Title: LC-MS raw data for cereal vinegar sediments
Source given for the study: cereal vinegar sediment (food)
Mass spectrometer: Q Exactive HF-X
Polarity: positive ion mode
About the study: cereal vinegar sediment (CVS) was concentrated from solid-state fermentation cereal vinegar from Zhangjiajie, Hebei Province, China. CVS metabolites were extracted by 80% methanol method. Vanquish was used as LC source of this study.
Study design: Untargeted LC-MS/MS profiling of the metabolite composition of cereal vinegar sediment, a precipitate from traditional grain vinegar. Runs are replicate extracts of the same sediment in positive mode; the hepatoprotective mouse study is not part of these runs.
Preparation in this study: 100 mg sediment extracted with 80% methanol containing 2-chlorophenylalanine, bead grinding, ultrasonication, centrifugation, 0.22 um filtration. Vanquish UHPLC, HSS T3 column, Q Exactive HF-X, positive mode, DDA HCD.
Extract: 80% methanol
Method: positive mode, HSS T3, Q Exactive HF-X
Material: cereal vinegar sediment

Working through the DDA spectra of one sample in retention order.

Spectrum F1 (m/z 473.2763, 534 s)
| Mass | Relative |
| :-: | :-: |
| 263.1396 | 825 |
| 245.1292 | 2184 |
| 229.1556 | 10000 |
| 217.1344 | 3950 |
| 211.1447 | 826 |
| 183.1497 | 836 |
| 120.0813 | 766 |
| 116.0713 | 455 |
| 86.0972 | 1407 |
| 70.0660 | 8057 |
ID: Ion C25H37N4O5+, likely [M+H]+ of C25H36N4O5; structure open. Confidence 0.94.
Assigned peaks: 70.0660 C4H8N+; 86.0972 C5H12N+; 116.0713 C5H10NO2+; 120.0813 C8H10N+; 183.1497 C10H19N2O+; 211.1447 C11H19N2O2+; 217.1344 C13H17N2O+; 229.1556 C11H21N2O3+; 245.1292 C14H17N2O2+; 263.1396 C14H19N2O3+
Chance of each structure for C25H36N4O5 [M+H]+: CCC(C)C(NC(=O)C1CCCN1C(=O)C(Cc1ccccc1)NC(=O)C1CCCN1)C(=O)O (in silico), p=16%; CC(C)CC(NC(=O)C1CCCN1C(=O)C(Cc1ccccc1)NC(=O)C1CCCN1)C(=O)O (in silico), p=5%; other, p=79%

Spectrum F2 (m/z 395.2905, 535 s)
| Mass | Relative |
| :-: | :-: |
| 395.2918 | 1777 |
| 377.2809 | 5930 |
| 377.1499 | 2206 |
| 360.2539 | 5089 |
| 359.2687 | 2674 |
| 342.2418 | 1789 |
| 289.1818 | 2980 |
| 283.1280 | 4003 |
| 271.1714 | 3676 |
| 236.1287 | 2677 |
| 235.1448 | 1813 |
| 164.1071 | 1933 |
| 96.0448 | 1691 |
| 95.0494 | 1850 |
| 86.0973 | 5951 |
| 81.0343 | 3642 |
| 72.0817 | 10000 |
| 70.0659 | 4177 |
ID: Ion C22H39N2O4+, likely [M+H]+ of C22H38N2O4; structure open. Confidence 0.75.
Assigned peaks: 70.0659 C4H8N+; 72.0817 C4H10N+; 81.0343 C5H5O+; 86.0973 C5H12N+; 95.0494 C6H7O+; 96.0448 C5H6NO+; 164.1071 C10H14NO+; 235.1448 C13H19N2O2+ (loss of C9H20O2); 236.1287 C13H18NO3+ (loss of C9H21NO); 360.2539 C22H34NO3+ (loss of H2O + NH3); 377.2809 C22H37N2O3+ (loss of H2O); 395.2918 C22H39N2O4+ (precursor)
Chance of each structure for C22H38N2O4 [M+H]+: CN(C)CCOC(=O)CC12CC3CC(C1)CC(CC(=O)OCCN(C)C)(C3)C2, p=20%; other, p=80%

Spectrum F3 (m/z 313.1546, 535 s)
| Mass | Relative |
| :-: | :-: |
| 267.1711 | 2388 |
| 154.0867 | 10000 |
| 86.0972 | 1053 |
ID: Best ion formula, uncertain: C18H21N2O3+. This ion alone may not settle the call. Confidence 0.71.
Assigned peaks: 86.0972 C5H12N+; 154.0867 C8H12NO2+ (loss of C10H9NO)

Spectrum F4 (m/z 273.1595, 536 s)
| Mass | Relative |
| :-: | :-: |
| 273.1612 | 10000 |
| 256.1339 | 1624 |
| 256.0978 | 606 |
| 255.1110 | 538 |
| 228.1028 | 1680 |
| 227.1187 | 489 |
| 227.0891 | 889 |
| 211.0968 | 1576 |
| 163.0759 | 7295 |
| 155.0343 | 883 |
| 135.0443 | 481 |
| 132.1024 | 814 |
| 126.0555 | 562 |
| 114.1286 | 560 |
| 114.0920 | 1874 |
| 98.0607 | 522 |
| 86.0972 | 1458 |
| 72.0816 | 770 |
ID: Ion C16H21N2O2+, likely [M+H]+ of C16H20N2O2; structure open. Confidence 0.92.
Assigned peaks: 72.0816 C4H10N+; 86.0972 C5H12N+ (loss of C11H9NO2); 98.0607 C5H8NO+ (loss of C11H13NO); 114.0920 C6H12NO+ (loss of C10H9NO); 114.1286 C7H16N+ (loss of C9H5NO2); 126.0555 C6H8NO2+ (loss of C10H13N); 132.1024 C6H14NO2+ (loss of C10H7N); 135.0443 C8H7O2+ (loss of C8H14N2); 163.0759 C10H11O2+ (loss of C6H10N2); 227.1187 C14H15N2O+ (loss of C2H6O); 228.1028 C14H14NO2+ (loss of C2H7N); 256.1339 C16H18NO2+ (loss of NH3); 273.1612 C16H21N2O2+ (precursor)

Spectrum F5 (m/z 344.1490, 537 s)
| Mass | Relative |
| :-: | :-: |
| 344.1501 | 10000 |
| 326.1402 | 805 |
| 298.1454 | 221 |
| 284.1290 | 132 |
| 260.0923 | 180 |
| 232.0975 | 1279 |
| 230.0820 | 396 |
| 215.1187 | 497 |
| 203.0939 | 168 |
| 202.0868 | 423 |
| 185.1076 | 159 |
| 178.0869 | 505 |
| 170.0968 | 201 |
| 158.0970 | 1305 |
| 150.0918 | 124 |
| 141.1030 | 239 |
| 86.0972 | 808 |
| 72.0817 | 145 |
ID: Ion formula C19H22NO5+; adduct and structure open. Confidence 0.96.
Assigned peaks: 72.0817 C4H10N+; 86.0972 C5H12N+; 150.0918 C9H12NO+ (loss of C10H10O4); 158.0970 C11H12N+ (loss of C8H10O5); 170.0968 C12H12N+ (loss of C7H10O5); 178.0869 C10H12NO2+ (loss of C9H10O3); 202.0868 C12H12NO2+ (loss of C7H10O3); 230.0820 C13H12NO3+ (loss of C6H10O2); 232.0975 C13H14NO3+ (loss of C6H8O2); 260.0923 C14H14NO4+ (loss of C5H8O); 284.1290 C17H18NO3+ (loss of C2H4O2); 298.1454 C18H20NO3+ (loss of CH2O2); 326.1402 C19H20NO4+ (loss of H2O); 344.1501 C19H22NO5+ (precursor)

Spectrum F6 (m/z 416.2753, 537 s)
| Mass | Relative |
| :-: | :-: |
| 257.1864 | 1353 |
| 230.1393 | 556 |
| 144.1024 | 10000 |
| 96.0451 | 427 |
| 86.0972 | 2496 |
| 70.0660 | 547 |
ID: Ion C20H38N3O6+, likely [M+H]+ of C20H37N3O6; structure open. Confidence 0.91.
Assigned peaks: 70.0660 C4H8N+; 86.0972 C5H12N+; 96.0451 C5H6NO+; 144.1024 C7H14NO2+; 230.1393 C11H20NO4+ (loss of C9H18N2O2); 257.1864 C13H25N2O3+ (loss of C7H13NO3)

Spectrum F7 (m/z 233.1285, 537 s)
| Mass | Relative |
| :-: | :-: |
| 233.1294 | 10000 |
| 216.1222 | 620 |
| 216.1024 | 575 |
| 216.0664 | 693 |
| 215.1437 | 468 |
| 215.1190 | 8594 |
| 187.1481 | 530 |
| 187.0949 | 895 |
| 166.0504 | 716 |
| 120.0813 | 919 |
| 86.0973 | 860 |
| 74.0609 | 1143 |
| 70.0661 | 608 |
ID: Ion formula C13H17N2O2+; adduct and structure open. Confidence 0.97.
Assigned peaks: 70.0661 C4H8N+ (loss of C9H9NO2); 74.0609 C3H8NO+ (loss of C10H9NO); 86.0973 C5H12N+ (loss of C8H5NO2); 120.0813 C8H10N+ (loss of C5H7NO2); 215.1190 C13H15N2O+ (loss of H2O); 216.1024 C13H14NO2+ (loss of NH3); 233.1294 C13H17N2O2+ (precursor)

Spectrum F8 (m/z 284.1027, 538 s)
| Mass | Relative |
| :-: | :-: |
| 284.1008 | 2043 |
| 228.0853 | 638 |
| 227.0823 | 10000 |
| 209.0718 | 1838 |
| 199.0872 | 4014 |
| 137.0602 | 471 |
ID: Ion C15H14N3O3+, likely [M+H]+ of C15H13N3O3; structure open. Confidence 0.99.
Assigned peaks: 137.0602 C8H9O2+ (loss of C7H5N3O); 199.0872 C12H11N2O+ (loss of C3H3NO2); 209.0718 C13H9N2O+ (loss of C2H5NO2); 227.0823 C13H11N2O2+ (loss of C2H3NO)

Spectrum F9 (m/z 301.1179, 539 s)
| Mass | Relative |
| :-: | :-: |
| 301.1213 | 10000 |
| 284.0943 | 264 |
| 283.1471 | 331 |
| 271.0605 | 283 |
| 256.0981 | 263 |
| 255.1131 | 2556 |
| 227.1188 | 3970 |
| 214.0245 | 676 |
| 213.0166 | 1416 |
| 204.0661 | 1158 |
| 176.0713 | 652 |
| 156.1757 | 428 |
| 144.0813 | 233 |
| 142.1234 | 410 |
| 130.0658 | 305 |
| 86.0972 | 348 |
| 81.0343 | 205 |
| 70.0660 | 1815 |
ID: Ion formula C16H17N2O4+; adduct and structure open. Confidence 1.00.
Assigned peaks: 70.0660 C4H8N+; 81.0343 C5H5O+; 130.0658 C9H8N+ (loss of C7H9NO4); 144.0813 C10H10N+ (loss of C6H7NO4); 176.0713 C10H10NO2+ (loss of C6H7NO2); 204.0661 C11H10NO3+ (loss of C5H7NO); 227.1188 C14H15N2O+ (loss of C2H2O3); 255.1131 C15H15N2O2+ (loss of CH2O2); 256.0981 C15H14NO3+ (loss of CH3NO); 301.1213 C16H17N2O4+ (precursor)

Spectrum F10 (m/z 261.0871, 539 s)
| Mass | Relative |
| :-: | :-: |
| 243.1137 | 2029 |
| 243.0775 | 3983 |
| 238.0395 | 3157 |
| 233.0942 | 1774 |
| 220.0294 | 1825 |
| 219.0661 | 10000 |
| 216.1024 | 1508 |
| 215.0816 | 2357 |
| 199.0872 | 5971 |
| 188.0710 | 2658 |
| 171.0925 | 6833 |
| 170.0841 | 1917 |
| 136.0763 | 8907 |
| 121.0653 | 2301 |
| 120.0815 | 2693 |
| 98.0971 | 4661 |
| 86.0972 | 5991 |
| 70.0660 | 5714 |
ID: Ion formula C13H13N2O4+; adduct and structure open. Confidence 0.97.
Assigned peaks: 70.0660 C4H8N+ (loss of C9H5NO4); 120.0815 C8H10N+ (loss of C5H3NO4); 121.0653 C8H9O+ (loss of C5H4N2O3); 136.0763 C8H10NO+ (loss of C5H3NO3); 170.0841 C11H10N2+•; 171.0925 C11H11N2+ (loss of C2H2O4); 188.0710 C11H10NO2+ (loss of C2H3NO2); 199.0872 C12H11N2O+ (loss of CH2O3); 215.0816 C12H11N2O2+ (loss of CH2O2); 219.0661 C12H11O4+ (loss of CH2N2); 243.0775 C13H11N2O3+ (loss of H2O)

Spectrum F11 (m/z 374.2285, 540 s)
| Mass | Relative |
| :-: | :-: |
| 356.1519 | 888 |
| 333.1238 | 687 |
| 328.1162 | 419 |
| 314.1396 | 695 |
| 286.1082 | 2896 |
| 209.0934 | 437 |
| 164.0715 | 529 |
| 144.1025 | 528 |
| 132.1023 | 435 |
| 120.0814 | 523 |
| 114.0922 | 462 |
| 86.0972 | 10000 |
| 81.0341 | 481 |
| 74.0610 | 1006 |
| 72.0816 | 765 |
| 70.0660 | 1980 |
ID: Ion C17H32N3O6+, likely [M+H]+ of C17H31N3O6; structure open. Confidence 0.91.
Assigned peaks: 70.0660 C4H8N+; 72.0816 C4H10N+; 74.0610 C3H8NO+; 81.0341 C5H5O+; 86.0972 C5H12N+; 114.0922 C6H12NO+; 120.0814 C8H10N+; 132.1023 C6H14NO2+; 144.1025 C7H14NO2+; 164.0715 C9H10NO2+

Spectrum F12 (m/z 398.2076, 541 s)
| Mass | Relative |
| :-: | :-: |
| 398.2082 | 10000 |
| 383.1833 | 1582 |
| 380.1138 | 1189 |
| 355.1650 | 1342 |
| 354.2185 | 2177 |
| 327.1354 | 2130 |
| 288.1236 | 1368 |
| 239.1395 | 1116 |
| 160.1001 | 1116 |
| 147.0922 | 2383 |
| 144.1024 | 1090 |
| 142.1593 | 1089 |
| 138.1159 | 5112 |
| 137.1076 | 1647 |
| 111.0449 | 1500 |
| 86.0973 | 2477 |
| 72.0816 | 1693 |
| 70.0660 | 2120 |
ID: Level 4: C22H27N3O4 | [M+H]+.
Assigned peaks: 70.0660 C4H8N+; 72.0816 C4H10N+; 86.0973 C5H12N+; 111.0449 C6H7O2+; 137.1076 C8H13N2+; 142.1593 C9H20N+; 144.1024 C7H14NO2+; 147.0922 C9H11N2+; 160.1001 C10H12N2+•; 239.1395 C12H19N2O3+ (loss of C10H9NO); 288.1236 C16H18NO4+ (loss of C6H10N2); 327.1354 C18H19N2O4+ (loss of C4H9N); 354.2185 C21H28N3O2+ (loss of CO2); 398.2082 C22H28N3O4+ (precursor)

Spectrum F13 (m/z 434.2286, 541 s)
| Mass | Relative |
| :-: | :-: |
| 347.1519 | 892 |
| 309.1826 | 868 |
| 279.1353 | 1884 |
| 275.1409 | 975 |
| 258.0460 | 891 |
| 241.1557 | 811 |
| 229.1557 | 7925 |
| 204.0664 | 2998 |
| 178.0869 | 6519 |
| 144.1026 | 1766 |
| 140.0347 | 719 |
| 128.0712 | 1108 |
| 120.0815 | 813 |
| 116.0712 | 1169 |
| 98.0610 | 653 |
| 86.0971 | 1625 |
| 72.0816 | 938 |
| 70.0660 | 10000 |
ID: Ion C22H32N3O6+, likely [M+H]+ of C22H31N3O6; structure open. Confidence 0.95.
Assigned peaks: 70.0660 C4H8N+; 72.0816 C4H10N+; 86.0971 C5H12N+; 98.0610 C5H8NO+; 116.0712 C5H10NO2+; 120.0815 C8H10N+; 128.0712 C6H10NO2+; 140.0347 C6H6NO3+; 144.1026 C7H14NO2+; 178.0869 C10H12NO2+; 204.0664 C11H10NO3+; 229.1557 C11H21N2O3+; 241.1557 C12H21N2O3+ (loss of C10H11NO3); 275.1409 C15H19N2O3+ (loss of C7H13NO3); 279.1353 C14H19N2O4+ (loss of C8H13NO2); 309.1826 C16H25N2O4+ (loss of C6H7NO2)

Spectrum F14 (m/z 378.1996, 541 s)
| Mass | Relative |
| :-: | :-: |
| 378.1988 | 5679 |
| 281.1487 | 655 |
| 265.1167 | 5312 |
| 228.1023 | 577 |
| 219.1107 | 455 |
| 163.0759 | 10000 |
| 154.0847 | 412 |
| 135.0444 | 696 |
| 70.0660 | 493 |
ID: Unknown.

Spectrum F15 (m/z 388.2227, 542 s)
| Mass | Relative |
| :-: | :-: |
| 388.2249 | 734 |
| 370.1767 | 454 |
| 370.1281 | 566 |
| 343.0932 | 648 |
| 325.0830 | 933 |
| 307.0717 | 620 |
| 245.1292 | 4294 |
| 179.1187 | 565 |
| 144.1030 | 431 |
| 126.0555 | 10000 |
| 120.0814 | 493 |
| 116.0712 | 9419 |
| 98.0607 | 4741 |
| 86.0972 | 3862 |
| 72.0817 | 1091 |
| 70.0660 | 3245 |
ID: Ion C21H30N3O4+, likely [M+H]+ of C21H29N3O4; structure open. Confidence 0.94.
Assigned peaks: 70.0660 C4H8N+; 72.0817 C4H10N+; 86.0972 C5H12N+; 98.0607 C5H8NO+; 116.0712 C5H10NO2+; 120.0814 C8H10N+; 126.0555 C6H8NO2+; 144.1030 C7H14NO2+; 179.1187 C10H15N2O+; 245.1292 C14H17N2O2+ (loss of C7H13NO2); 388.2249 C21H30N3O4+ (precursor)

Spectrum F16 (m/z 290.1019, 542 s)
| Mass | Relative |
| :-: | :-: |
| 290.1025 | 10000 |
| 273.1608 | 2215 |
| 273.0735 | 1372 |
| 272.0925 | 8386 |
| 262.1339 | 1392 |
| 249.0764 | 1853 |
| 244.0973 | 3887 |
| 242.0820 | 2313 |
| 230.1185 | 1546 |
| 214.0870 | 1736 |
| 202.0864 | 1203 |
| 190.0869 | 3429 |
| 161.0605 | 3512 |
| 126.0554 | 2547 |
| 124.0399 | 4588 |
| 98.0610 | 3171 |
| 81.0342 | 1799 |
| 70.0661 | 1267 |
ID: Ion C15H16NO5+, likely [M+H]+ of C15H15NO5; structure open. Confidence 0.86.
Assigned peaks: 70.0661 C4H8N+; 81.0342 C5H5O+; 98.0610 C5H8NO+ (loss of C10H8O4); 124.0399 C6H6NO2+ (loss of C9H10O3); 126.0554 C6H8NO2+ (loss of C9H8O3); 161.0605 C10H9O2+ (loss of C5H7NO3); 190.0869 C11H12NO2+ (loss of C4H4O3); 202.0864 C12H12NO2+ (loss of C3H4O3); 214.0870 C13H12NO2+ (loss of C2H4O3); 242.0820 C14H12NO3+ (loss of CH4O2); 244.0973 C14H14NO3+ (loss of CH2O2); 249.0764 C13H13O5+ (loss of C2H3N); 272.0925 C15H14NO4+ (loss of H2O); 290.1025 C15H16NO5+ (precursor)

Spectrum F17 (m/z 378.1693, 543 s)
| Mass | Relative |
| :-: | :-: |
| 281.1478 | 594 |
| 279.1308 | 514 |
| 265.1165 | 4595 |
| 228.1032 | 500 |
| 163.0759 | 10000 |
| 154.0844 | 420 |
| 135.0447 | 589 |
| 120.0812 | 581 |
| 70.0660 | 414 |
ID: No confident match or formula.

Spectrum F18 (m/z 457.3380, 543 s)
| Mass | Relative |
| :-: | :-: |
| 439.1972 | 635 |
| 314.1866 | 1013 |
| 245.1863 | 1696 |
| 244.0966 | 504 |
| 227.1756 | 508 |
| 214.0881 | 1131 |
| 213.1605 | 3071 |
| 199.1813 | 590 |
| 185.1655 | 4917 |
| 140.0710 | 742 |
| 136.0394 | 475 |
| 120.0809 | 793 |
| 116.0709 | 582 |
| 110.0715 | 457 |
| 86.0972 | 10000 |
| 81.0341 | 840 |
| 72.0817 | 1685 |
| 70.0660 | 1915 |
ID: Ion C23H45N4O5+, likely [M+H]+ of C23H44N4O5; structure open. Confidence 0.97.
Assigned peaks: 70.0660 C4H8N+; 72.0817 C4H10N+; 81.0341 C5H5O+; 86.0972 C5H12N+; 110.0715 C5H8N3+; 116.0709 C5H10NO2+; 120.0809 C8H10N+; 136.0394 C7H6NO2+; 140.0710 C7H10NO2+; 185.1655 C10H21N2O+; 199.1813 C11H23N2O+; 213.1605 C11H21N2O2+; 214.0881 C13H12NO2+; 227.1756 C12H23N2O2+; 245.1863 C12H25N2O3+

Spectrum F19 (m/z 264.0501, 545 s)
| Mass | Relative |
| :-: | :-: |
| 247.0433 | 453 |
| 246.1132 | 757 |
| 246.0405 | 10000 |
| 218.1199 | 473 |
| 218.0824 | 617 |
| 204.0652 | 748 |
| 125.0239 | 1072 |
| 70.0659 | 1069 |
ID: Ion C12H10NO6+, likely [M+H]+ of C12H9NO6; structure open. Confidence 0.95.
Assigned peaks: 125.0239 C6H5O3+ (loss of C6H5NO3); 246.0405 C12H8NO5+ (loss of H2O)

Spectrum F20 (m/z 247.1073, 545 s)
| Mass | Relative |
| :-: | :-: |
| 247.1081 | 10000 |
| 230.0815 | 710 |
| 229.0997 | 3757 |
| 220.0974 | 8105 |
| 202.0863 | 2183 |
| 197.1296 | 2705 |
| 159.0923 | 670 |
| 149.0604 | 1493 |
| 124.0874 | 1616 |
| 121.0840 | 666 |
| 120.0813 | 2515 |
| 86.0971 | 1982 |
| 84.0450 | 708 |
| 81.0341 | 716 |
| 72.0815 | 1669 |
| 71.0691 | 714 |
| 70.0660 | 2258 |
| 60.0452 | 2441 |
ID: Ion formula C13H15N2O3+; adduct and structure open. Confidence 1.00.
Assigned peaks: 60.0452 C2H6NO+ (loss of C11H9NO2); 70.0660 C4H8N+ (loss of C9H7NO3); 72.0815 C4H10N+ (loss of C9H5NO3); 81.0341 C5H5O+ (loss of C8H10N2O2); 84.0450 C4H6NO+ (loss of C9H9NO2); 120.0813 C8H10N+ (loss of C5H5NO3); 149.0604 C9H9O2+ (loss of C4H6N2O); 159.0923 C10H11N2+ (loss of C3H4O3); 202.0863 C12H12NO2+ (loss of CH3NO); 220.0974 C12H14NO3+ (loss of HCN); 230.0815 C13H12NO3+ (loss of NH3); 247.1081 C13H15N2O3+ (precursor)

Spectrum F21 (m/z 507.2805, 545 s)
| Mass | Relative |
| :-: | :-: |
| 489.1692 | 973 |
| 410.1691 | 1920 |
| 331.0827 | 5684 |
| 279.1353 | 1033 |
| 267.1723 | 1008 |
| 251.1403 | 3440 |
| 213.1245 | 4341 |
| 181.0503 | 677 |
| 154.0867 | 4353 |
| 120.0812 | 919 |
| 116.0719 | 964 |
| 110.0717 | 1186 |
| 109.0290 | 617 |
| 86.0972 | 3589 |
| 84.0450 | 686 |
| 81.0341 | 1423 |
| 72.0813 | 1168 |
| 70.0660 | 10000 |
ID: Ion C25H39N4O7+, likely [M+H]+ of C25H38N4O7; structure open. Confidence 0.91.
Assigned peaks: 70.0660 C4H8N+; 72.0813 C4H10N+; 81.0341 C5H5O+; 84.0450 C4H6NO+; 86.0972 C5H12N+; 109.0290 C6H5O2+; 110.0717 C5H8N3+; 116.0719 C5H10NO2+; 120.0812 C8H10N+; 154.0867 C8H12NO2+; 181.0503 C9H9O4+; 213.1245 C10H17N2O3+; 251.1403 C13H19N2O3+; 267.1723 C14H23N2O3+; 279.1353 C14H19N2O4+

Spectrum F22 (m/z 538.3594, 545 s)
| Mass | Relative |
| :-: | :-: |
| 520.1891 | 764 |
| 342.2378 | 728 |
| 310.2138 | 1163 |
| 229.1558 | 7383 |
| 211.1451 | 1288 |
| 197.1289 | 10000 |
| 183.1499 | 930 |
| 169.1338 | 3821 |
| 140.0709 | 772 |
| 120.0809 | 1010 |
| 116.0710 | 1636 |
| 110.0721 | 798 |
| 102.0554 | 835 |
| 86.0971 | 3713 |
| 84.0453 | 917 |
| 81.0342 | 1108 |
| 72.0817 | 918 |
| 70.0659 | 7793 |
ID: Ion C27H48N5O6+, likely [M+H]+ of C27H47N5O6; structure open. Confidence 0.96.
Assigned peaks: 70.0659 C4H8N+; 72.0817 C4H10N+; 81.0342 C5H5O+; 84.0453 C4H6NO+; 86.0971 C5H12N+; 102.0554 C4H8NO2+; 110.0721 C5H8N3+; 116.0710 C5H10NO2+; 120.0809 C8H10N+; 140.0709 C7H10NO2+; 169.1338 C9H17N2O+; 183.1499 C10H19N2O+; 197.1289 C10H17N2O2+; 211.1451 C11H19N2O2+; 229.1558 C11H21N2O3+; 310.2138 C16H28N3O3+
Chance of each structure for C27H47N5O6 [M+H]+: CCC(C)C(NC(=O)C1CCCN1C(=O)C(CC(C)C)NC(=O)C(NC(=O)C1CCCN1)C(C)C)C(=O)O (in silico), p=7%; CCC(C)C(N)C(=O)N1CCCC1C(=O)NC(C(=O)N1CCCC1C(=O)NC(CC(C)C)C(=O)O)C(C)C (in silico), p=3%; other, p=90%

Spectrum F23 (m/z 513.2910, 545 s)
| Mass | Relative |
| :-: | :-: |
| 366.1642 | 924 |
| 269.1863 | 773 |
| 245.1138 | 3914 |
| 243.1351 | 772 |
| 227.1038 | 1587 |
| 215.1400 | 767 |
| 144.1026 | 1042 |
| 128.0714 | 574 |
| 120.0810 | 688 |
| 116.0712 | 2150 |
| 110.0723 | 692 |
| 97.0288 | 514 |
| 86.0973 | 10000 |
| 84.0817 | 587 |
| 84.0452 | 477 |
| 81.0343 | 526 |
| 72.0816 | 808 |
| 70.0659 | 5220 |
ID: Ion C24H41N4O8+, likely [M+H]+ of C24H40N4O8; structure open. Likely class: Carboxylic acids and derivatives. Confidence 0.96.
Assigned peaks: 70.0659 C4H8N+; 72.0816 C4H10N+; 81.0343 C5H5O+; 84.0452 C4H6NO+; 84.0817 C5H10N+; 86.0973 C5H12N+; 97.0288 C5H5O2+; 110.0723 C5H8N3+; 116.0712 C5H10NO2+; 120.0810 C8H10N+; 128.0714 C6H10NO2+; 144.1026 C7H14NO2+; 215.1400 C10H19N2O3+; 227.1038 C10H15N2O4+; 243.1351 C11H19N2O4+; 245.1138 C10H17N2O5+; 269.1863 C14H25N2O3+

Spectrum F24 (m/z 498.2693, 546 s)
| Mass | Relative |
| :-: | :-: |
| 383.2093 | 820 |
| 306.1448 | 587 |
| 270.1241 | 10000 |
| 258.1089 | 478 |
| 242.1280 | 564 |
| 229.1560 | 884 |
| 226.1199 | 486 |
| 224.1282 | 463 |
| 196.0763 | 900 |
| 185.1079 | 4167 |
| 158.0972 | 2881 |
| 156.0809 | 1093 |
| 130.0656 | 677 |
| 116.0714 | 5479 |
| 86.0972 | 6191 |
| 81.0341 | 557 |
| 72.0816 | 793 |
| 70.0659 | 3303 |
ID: Ion C26H36N5O5+, likely [M+H]+ of C26H35N5O5; structure open. Confidence 0.98.
Assigned peaks: 70.0659 C4H8N+; 72.0816 C4H10N+; 81.0341 C5H5O+; 86.0972 C5H12N+; 116.0714 C5H10NO2+; 130.0656 C9H8N+; 156.0809 C11H10N+; 158.0972 C11H12N+; 185.1079 C12H13N2+; 196.0763 C13H10NO+; 226.1199 C10H16N3O3+; 229.1560 C11H21N2O3+; 258.1089 C10H16N3O5+; 270.1241 C15H16N3O2+; 383.2093 C21H27N4O3+ (loss of C5H9NO2)

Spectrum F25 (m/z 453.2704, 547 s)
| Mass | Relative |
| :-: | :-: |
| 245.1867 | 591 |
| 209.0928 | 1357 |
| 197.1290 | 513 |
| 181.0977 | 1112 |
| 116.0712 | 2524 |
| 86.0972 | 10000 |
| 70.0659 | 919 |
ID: Ion formula C22H37N4O6+; adduct and structure open. Confidence 0.98.
Assigned peaks: 70.0659 C4H8N+; 86.0972 C5H12N+; 116.0712 C5H10NO2+; 181.0977 C9H13N2O2+; 197.1290 C10H17N2O2+; 209.0928 C10H13N2O3+; 245.1867 C12H25N2O3+

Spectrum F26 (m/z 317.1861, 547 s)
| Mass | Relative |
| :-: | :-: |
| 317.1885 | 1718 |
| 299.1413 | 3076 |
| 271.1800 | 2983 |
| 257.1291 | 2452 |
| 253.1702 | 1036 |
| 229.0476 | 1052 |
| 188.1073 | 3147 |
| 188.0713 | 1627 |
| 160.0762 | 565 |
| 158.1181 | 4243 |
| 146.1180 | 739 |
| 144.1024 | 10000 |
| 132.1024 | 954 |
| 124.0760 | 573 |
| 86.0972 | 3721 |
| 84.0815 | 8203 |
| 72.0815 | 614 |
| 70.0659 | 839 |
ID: Ion C18H25N2O3+, likely [M+H]+ of C18H24N2O3; structure open. Confidence 0.85.
Assigned peaks: 70.0659 C4H8N+; 72.0815 C4H10N+; 84.0815 C5H10N+; 86.0972 C5H12N+; 124.0760 C7H10NO+ (loss of C11H15NO2); 132.1024 C6H14NO2+ (loss of C12H11NO); 144.1024 C7H14NO2+ (loss of C11H11NO); 146.1180 C7H16NO2+ (loss of C11H9NO); 158.1181 C8H16NO2+ (loss of C10H9NO); 160.0762 C10H10NO+ (loss of C8H15NO2); 188.0713 C11H10NO2+ (loss of C7H15NO); 188.1073 C12H14NO+ (loss of C6H11NO2); 253.1702 C17H21N2+ (loss of CH2O2 + H2O); 257.1291 C15H17N2O2+ (loss of C3H8O); 317.1885 C18H25N2O3+ (precursor)

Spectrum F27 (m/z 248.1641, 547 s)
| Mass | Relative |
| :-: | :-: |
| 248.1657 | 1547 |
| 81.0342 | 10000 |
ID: Ion formula C15H22NO2+; adduct and structure open. Confidence 0.98.
Assigned peaks: 81.0342 C5H5O+ (loss of C10H17NO); 248.1657 C15H22NO2+ (precursor)

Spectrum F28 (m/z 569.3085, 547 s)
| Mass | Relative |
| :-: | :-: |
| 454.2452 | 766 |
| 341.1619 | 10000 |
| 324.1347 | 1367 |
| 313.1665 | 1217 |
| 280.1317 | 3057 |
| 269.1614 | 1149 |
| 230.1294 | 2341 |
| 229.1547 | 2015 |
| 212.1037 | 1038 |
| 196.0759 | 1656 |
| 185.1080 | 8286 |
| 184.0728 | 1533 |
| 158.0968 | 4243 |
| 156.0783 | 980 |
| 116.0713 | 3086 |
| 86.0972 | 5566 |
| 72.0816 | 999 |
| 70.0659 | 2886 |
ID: Ion C29H41N6O6+, likely [M+H]+ of C29H40N6O6; structure open. Confidence 0.96.
Assigned peaks: 70.0659 C4H8N+; 72.0816 C4H10N+; 86.0972 C5H12N+; 116.0713 C5H10NO2+; 156.0783 C6H10N3O2+; 158.0968 C11H12N+; 184.0728 C7H10N3O3+; 185.1080 C12H13N2+; 196.0759 C13H10NO+; 212.1037 C9H14N3O3+; 230.1294 C13H16N3O+; 269.1614 C12H21N4O3+; 280.1317 C15H20O5+•; 341.1619 C18H21N4O3+

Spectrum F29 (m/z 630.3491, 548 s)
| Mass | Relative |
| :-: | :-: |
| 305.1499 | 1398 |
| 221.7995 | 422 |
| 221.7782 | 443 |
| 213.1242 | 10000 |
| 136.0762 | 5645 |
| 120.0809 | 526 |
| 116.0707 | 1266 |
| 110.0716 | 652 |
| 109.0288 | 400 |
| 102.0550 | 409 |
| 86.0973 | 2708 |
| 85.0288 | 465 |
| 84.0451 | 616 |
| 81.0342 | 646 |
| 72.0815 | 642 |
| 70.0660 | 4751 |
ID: Ion C32H48N5O8+, likely [M+H]+ of C32H47N5O8; structure open. Likely class: Polypeptides. Confidence 0.96.
Assigned peaks: 70.0660 C4H8N+; 72.0815 C4H10N+; 81.0342 C5H5O+; 84.0451 C4H6NO+; 85.0288 C4H5O2+; 86.0973 C5H12N+; 102.0550 C4H8NO2+; 109.0288 C6H5O2+; 110.0716 C5H8N3+; 116.0707 C5H10NO2+; 120.0809 C8H10N+; 136.0762 C8H10NO+; 213.1242 C10H17N2O3+; 305.1499 C14H19N5O3+•
